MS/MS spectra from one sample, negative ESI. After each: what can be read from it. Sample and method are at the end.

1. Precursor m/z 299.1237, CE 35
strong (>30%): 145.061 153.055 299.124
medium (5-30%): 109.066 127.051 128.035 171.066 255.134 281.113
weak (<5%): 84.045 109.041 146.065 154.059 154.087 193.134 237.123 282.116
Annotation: The ion is C13H19N2O6-. Likely class: Carboxylic acids and derivatives. Retention 278 s.
Peak assignments: 299.124: C13H19N2O6- precursor | 281.113: C13H17N2O5- loss of H2O | 255.134: C12H19N2O4- loss of CO2 | 193.134: C11H17N2O- loss of C2H2O5 | 171.066: C8H11O4- loss of C5H8N2O2 | 153.055: C8H9O3- loss of C5H10N2O3 | 145.061: C5H9N2O3- loss of C8H10O3 | 128.035: C5H6NO3- loss of C8H13NO3 | 127.051: C5H7N2O2- loss of C8H12O4 | 109.066: C7H9O- loss of C6H10N2O5

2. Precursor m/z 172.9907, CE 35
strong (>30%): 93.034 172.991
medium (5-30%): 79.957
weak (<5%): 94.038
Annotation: The ion is C6H5O4S-. Likely class: Organic sulfuric acids and derivatives. Retention 278 s.
Peak assignments: 172.991: C6H5O4S- precursor | 93.034: C6H5O- loss of SO3

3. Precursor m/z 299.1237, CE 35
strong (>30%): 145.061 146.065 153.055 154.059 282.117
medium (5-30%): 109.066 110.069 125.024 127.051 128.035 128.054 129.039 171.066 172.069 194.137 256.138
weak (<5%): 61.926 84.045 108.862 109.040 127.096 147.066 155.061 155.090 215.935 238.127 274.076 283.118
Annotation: C13H19N2O6-; most likely C13H20N2O6 as [M-H]-. No structure assigned. Likely class: Carboxylic acids and derivatives. Retention 278 s.
Peak assignments: 171.066: C8H11O4- loss of C5H8N2O2 | 153.055: C8H9O3- loss of C5H10N2O3 | 145.061: C5H9N2O3- loss of C8H10O3 | 128.035: C5H6NO3- loss of C8H13NO3 | 127.051: C5H7N2O2- loss of C8H12O4 | 125.024: C6H5O3- loss of C7H14N2O3 | 109.066: C7H9O- loss of C6H10N2O5

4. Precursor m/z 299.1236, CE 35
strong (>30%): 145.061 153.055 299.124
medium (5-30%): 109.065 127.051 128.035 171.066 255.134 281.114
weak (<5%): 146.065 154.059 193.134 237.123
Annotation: The ion is C13H19N2O6-. Likely class: Carboxylic acids and derivatives. Retention 279 s.
Peak assignments: 299.124: C13H19N2O6- precursor | 281.114: C13H17N2O5- loss of H2O | 255.134: C12H19N2O4- loss of CO2 | 193.134: C11H17N2O- loss of C2H2O5 | 171.066: C8H11O4- loss of C5H8N2O2 | 153.055: C8H9O3- loss of C5H10N2O3 | 145.061: C5H9N2O3- loss of C8H10O3 | 128.035: C5H6NO3- loss of C8H13NO3 | 127.051: C5H7N2O2- loss of C8H12O4 | 109.065: C7H9O- loss of C6H10N2O5

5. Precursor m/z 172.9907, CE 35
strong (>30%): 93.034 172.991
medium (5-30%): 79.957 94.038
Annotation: The ion is C6H5O4S-. Retention 279 s.
Peak assignments: 172.991: C6H5O4S- precursor | 93.034: C6H5O- loss of SO3

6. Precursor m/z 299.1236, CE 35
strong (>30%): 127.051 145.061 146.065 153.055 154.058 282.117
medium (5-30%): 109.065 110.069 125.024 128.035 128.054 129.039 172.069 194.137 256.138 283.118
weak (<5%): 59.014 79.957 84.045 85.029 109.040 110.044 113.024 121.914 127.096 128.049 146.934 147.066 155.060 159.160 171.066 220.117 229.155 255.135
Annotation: C13H19N2O6-; most likely C13H20N2O6 as [M-H]-. No structure assigned. Likely class: Carboxylic acids and derivatives. Retention 279 s.
Peak assignments: 171.066: C8H11O4- loss of C5H8N2O2 | 153.055: C8H9O3- loss of C5H10N2O3 | 145.061: C5H9N2O3- loss of C8H10O3 | 128.035: C5H6NO3- loss of C8H13NO3 | 127.051: C5H7N2O2- loss of C8H12O4 | 125.024: C6H5O3- loss of C7H14N2O3 | 113.024: C5H5O3- loss of C8H14N2O3 | 109.065: C7H9O- loss of C6H10N2O5 | 85.029: C4H5O2- | 59.014: C2H3O2-

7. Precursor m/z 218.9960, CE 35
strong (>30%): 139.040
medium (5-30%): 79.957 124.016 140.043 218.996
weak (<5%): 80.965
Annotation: The ion is C7H7O6S-. Likely class: Organic sulfuric acids and derivatives. Retention 279 s.
Peak assignments: 218.996: C7H7O6S- precursor | 139.040: C7H7O3- loss of SO3

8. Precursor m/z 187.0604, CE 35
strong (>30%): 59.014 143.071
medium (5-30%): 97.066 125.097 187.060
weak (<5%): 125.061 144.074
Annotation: Level 3: related to the [M-H]- ion of 2-oxoadipate, O=C(O)CCCC(=O)C(=O)O, with +C2H4 (+28.0313 Da). Ion C8H11O5-, neutral C8H12O5. Treat the relationship as a lead only. Retention 279 s.
Peak assignments: 187.060: C8H11O5- precursor | 143.071: C7H11O3- loss of CO2 | 125.061: C7H9O2- loss of CH2O3 | 97.066: C6H9O- loss of C2H2O4 | 59.014: C2H3O2- loss of C6H8O3

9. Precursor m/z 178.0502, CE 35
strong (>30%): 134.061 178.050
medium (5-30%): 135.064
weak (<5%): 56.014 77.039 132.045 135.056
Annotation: The ion is C9H8NO3-. Retention 279 s.
Peak assignments: 178.050: C9H8NO3- precursor | 134.061: C8H8NO- loss of CO2 | 77.039: C6H5- loss of C3H3NO3 | 56.014: C2H2NO- loss of C7H6O2

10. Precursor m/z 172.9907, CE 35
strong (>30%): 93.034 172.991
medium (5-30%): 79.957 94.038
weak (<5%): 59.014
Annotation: The ion is C6H5O4S-. Likely class: Organic sulfuric acids and derivatives. Retention 280 s.
Peak assignments: 172.991: C6H5O4S- precursor | 93.034: C6H5O- loss of SO3

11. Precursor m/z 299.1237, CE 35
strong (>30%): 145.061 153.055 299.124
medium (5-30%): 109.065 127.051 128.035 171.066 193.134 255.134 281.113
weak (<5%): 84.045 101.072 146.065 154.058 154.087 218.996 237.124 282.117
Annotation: The ion is C13H19N2O6-. Retention 280 s.
Peak assignments: 299.124: C13H19N2O6- precursor | 281.113: C13H17N2O5- loss of H2O | 255.134: C12H19N2O4- loss of CO2 | 193.134: C11H17N2O- loss of C2H2O5 | 171.066: C8H11O4- loss of C5H8N2O2 | 154.087: C8H12NO2- loss of C5H7NO4 | 153.055: C8H9O3- loss of C5H10N2O3 | 145.061: C5H9N2O3- loss of C8H10O3 | 128.035: C5H6NO3- loss of C8H13NO3 | 127.051: C5H7N2O2- loss of C8H12O4 | 109.065: C7H9O- loss of C6H10N2O5

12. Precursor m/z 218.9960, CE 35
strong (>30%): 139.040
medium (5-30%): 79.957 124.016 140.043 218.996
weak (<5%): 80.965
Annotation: The ion is C7H7O6S-. Likely class: Organic sulfuric acids and derivatives. Retention 280 s.
Peak assignments: 218.996: C7H7O6S- precursor | 139.040: C7H7O3- loss of SO3

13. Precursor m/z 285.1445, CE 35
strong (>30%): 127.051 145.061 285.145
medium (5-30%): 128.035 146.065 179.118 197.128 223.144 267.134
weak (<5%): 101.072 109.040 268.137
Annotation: C13H21N2O5-; most likely C13H22N2O5 as [M-H]-. No structure assigned. Likely class: Carboxylic acids and derivatives. Retention 280 s.
Peak assignments: 285.145: C13H21N2O5- precursor | 267.134: C13H19N2O4- loss of H2O | 223.144: C12H19N2O2- loss of CH2O3 | 197.128: C10H17N2O2- loss of C3H4O3 | 179.118: C10H15N2O- loss of C3H6O4 | 145.061: C5H9N2O3- loss of C8H12O2 | 128.035: C5H6NO3- loss of C8H15NO2 | 127.051: C5H7N2O2- loss of C8H14O3 | 101.072: C4H9N2O- loss of C9H12O4

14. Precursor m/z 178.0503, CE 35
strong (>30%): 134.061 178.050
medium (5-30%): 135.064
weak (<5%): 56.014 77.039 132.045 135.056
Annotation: The ion is C9H8NO3-. Retention 280 s.
Peak assignments: 178.050: C9H8NO3- precursor | 134.061: C8H8NO- loss of CO2

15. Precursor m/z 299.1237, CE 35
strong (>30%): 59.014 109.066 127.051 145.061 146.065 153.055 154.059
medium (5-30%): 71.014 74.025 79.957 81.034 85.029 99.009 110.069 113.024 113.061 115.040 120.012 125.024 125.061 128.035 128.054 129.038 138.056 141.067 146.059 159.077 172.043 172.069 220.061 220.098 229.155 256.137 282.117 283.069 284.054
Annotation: The ion is C13H19N2O6-. Likely class: Carboxylic acids and derivatives. Retention 280 s.
Peak assignments: 220.098: C12H14NO3- loss of CH5NO3 | 220.061: C11H10NO4- loss of C2H9NO2 | 159.077: C6H11N2O3- loss of C7H8O3 | 153.055: C8H9O3- loss of C5H10N2O3 | 145.061: C5H9N2O3- loss of C8H10O3 | 141.067: C6H9N2O2- loss of C7H10O4 | 138.056: C7H8NO2- loss of C6H11NO4 | 128.035: C5H6NO3- loss of C8H13NO3 | 127.051: C5H7N2O2- loss of C8H12O4 | 125.061: C7H9O2- loss of C6H10N2O4 | 125.024: C6H5O3- loss of C7H14N2O3 | 115.040: C5H7O3- loss of C8H12N2O3 | 113.061: C6H9O2- loss of C7H10N2O4 | 113.024: C5H5O3- loss of C8H14N2O3 | 109.066: C7H9O- loss of C6H10N2O5 | 99.009: C4H3O3- | 85.029: C4H5O2- | 81.034: C5H5O- | 74.025: C2H4NO2- | 71.014: C3H3O2- | 59.014: C2H3O2-

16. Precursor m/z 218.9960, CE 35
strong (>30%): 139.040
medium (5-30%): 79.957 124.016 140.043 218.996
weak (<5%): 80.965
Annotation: The ion is C7H7O6S-. Likely class: Organic sulfuric acids and derivatives. Retention 281 s.
Peak assignments: 218.996: C7H7O6S- precursor | 139.040: C7H7O3- loss of SO3

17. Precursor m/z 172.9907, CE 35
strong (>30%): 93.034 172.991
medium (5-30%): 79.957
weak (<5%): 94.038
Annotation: The ion is C6H5O4S-. Likely class: Organic sulfuric acids and derivatives. Retention 281 s.
Peak assignments: 172.991: C6H5O4S- precursor | 93.034: C6H5O- loss of SO3

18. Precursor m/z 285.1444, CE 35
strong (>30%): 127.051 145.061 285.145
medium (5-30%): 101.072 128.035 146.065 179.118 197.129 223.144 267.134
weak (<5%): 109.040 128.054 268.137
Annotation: C13H21N2O5-; most likely C13H22N2O5 as [M-H]-. No structure assigned. Retention 281 s.
Peak assignments: 285.145: C13H21N2O5- precursor | 267.134: C13H19N2O4- loss of H2O | 223.144: C12H19N2O2- loss of CH2O3 | 197.129: C10H17N2O2- loss of C3H4O3 | 179.118: C10H15N2O- loss of C3H6O4 | 145.061: C5H9N2O3- loss of C8H12O2 | 128.035: C5H6NO3- loss of C8H15NO2 | 127.051: C5H7N2O2- loss of C8H14O3 | 101.072: C4H9N2O- loss of C9H12O4

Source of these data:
Mass spectrometer: Thermo Orbitrap Exploris 480
Run details: run type: pooled QC; sample source: Solvent Mixture; chromatography: Reversed phase; ACQUITY UPLC HSS C18 (100 x 2.1mm,1.8um); material: Urine
Project: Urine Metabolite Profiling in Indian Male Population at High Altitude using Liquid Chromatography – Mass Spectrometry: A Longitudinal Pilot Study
